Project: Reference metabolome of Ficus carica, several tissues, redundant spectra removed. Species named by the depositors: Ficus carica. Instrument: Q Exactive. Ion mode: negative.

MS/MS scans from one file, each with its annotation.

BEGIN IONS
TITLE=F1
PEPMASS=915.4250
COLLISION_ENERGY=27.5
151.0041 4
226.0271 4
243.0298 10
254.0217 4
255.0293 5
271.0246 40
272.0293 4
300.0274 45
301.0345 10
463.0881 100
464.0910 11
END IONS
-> No confident match or formula.

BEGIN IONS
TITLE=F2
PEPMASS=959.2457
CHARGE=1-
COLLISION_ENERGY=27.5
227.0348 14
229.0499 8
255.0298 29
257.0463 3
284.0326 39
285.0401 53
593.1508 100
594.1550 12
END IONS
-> C44H47O24-; most likely C44H48O24 as [M-H]-. No structure assigned. Estimated probability 0.85.
Fragment ions: m/z 227.0348 C13H7O4- | m/z 284.0326 C15H8O6-• | m/z 285.0401 C15H9O6- | m/z 593.1508 C27H29O15-

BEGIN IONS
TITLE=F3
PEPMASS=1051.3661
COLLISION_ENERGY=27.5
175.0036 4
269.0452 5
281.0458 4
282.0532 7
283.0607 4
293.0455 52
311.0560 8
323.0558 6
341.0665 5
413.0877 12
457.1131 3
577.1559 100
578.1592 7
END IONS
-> No confident match or formula.

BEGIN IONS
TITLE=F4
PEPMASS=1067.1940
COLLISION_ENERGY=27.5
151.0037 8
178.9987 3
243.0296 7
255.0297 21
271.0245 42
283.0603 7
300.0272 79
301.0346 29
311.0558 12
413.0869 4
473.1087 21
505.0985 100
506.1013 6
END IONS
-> Unassigned.

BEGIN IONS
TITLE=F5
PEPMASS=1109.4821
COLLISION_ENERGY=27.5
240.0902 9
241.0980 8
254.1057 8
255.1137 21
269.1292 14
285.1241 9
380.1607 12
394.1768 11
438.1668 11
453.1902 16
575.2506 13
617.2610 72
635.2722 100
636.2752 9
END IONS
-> No confident match or formula.

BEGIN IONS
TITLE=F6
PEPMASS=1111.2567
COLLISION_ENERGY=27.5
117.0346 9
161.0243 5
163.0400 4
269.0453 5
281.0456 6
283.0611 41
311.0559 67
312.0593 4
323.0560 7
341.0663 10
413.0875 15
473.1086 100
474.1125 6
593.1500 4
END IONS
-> No annotation.

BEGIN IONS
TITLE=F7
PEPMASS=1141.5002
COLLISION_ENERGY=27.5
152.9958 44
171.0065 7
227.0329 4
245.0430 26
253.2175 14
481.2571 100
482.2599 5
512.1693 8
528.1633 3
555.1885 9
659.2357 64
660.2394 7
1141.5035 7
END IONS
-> Not annotated.
